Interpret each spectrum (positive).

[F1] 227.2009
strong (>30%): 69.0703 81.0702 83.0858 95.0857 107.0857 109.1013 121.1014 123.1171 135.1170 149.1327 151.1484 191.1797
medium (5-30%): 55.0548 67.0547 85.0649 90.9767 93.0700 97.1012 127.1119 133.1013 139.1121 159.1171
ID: C14H27O2+; most likely C14H26O2 as [M+H]+. No structure assigned. Elutes at 4.7 min.
Fragment ions: 55.0548: C4H7+ | 67.0547: C5H7+ | 69.0703: C5H9+ | 81.0702: C6H9+ | 83.0858: C6H11+ | 85.0649: C5H9O+ | 93.0700: C7H9+ | 95.0857: C7H11+ | 97.1012: C7H13+ | 107.0857: C8H11+ | 109.1013: C8H13+ | 123.1171: C9H15+ | 127.1119: C8H15O+ | 139.1121: C9H15O+ (loss of C5H12O) | 149.1327: C11H17+ (loss of C3H10O2) | 151.1484: C11H19+ (loss of C3H8O2) | 191.1797: C14H23+ (loss of 2 H2O)

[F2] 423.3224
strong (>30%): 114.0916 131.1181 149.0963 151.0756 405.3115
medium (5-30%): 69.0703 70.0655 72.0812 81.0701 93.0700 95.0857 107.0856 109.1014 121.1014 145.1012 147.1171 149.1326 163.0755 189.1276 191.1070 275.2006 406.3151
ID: Ion formula C24H43N2O4+; adduct and structure open. Elutes at 4.7 min.
Fragment ions: 69.0703: C5H9+ | 70.0655: C4H8N+ | 72.0812: C4H10N+ | 81.0701: C6H9+ | 93.0700: C7H9+ | 95.0857: C7H11+ | 107.0856: C8H11+ | 109.1014: C8H13+ | 114.0916: C6H12NO+ | 131.1181: C6H15N2O+ | 145.1012: C11H13+ | 147.1171: C11H15+ | 149.0963: C10H13O+ | 149.1326: C11H17+ | 151.0756: C9H11O2+ | 163.0755: C10H11O2+ | 189.1276: C13H17O+ | 191.1070: C12H15O2+ | 275.2006: C18H27O2+ | 405.3115: C24H41N2O3+ (loss of H2O)

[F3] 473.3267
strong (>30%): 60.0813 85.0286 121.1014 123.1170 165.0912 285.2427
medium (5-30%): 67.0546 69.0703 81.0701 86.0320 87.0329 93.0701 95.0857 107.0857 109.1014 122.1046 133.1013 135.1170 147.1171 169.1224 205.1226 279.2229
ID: Ion formula C29H45O5+; adduct and structure open. Elutes at 4.7 min.
Fragment ions: 67.0546: C5H7+ | 69.0703: C5H9+ | 81.0701: C6H9+ | 85.0286: C4H5O2+ | 93.0701: C7H9+ | 95.0857: C7H11+ | 107.0857: C8H11+ | 109.1014: C8H13+ | 123.1170: C9H15+ | 133.1013: C10H13+ | 135.1170: C10H15+ | 147.1171: C11H15+ | 165.0912: C10H13O2+ | 169.1224: C10H17O2+ | 205.1226: C13H17O2+ | 285.2427: C17H33O3+

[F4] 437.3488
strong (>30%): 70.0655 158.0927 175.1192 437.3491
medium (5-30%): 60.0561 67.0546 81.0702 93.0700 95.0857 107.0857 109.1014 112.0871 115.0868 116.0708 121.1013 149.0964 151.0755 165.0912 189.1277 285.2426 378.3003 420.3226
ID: C24H45N4O3+; most likely C24H44N4O3 as [M+H]+. No structure assigned. Elutes at 4.7 min.
Fragment ions: 67.0546: C5H7+ | 70.0655: C4H8N+ | 81.0702: C6H9+ | 93.0700: C7H9+ | 95.0857: C7H11+ | 107.0857: C8H11+ | 109.1014: C8H13+ | 112.0871: C5H10N3+ | 115.0868: C5H11N2O+ | 116.0708: C5H10NO2+ | 149.0964: C10H13O+ | 151.0755: C9H11O2+ | 158.0927: C6H12N3O2+ | 165.0912: C10H13O2+ | 175.1192: C6H15N4O2+ | 189.1277: C13H17O+ | 285.2426: C17H33O3+ | 378.3003: C23H40NO3+ (loss of CH5N3) | 420.3226: C24H42N3O3+ (loss of NH3) | 437.3491: precursor

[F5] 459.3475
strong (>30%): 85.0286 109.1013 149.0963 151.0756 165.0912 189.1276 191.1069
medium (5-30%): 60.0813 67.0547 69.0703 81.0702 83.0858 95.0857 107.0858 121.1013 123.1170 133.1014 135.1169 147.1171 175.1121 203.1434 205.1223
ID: Tentative composition C29H47O4+. Elutes at 4.7 min.
Fragment ions: 67.0547: C5H7+ | 69.0703: C5H9+ | 81.0702: C6H9+ | 83.0858: C6H11+ | 85.0286: C4H5O2+ | 95.0857: C7H11+ | 107.0858: C8H11+ | 109.1013: C8H13+ | 123.1170: C9H15+ | 133.1014: C10H13+ | 135.1169: C10H15+ | 147.1171: C11H15+ | 149.0963: C10H13O+ | 151.0756: C9H11O2+ | 165.0912: C10H13O2+ | 175.1121: C12H15O+ | 189.1276: C13H17O+ | 191.1069: C12H15O2+ | 203.1434: C14H19O+ | 205.1223: C13H17O2+

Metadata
Organism: Mus musculus
Mass spectrometer: Q Exactive
Preparation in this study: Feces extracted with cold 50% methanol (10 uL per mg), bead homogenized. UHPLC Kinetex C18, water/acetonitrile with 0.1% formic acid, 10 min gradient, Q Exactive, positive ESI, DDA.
Method: C18 positive mode DDA Q Exactive
Material: feces
Project: Maternal Infant Mouse Antibiotics
Tags: antibiotics, milk
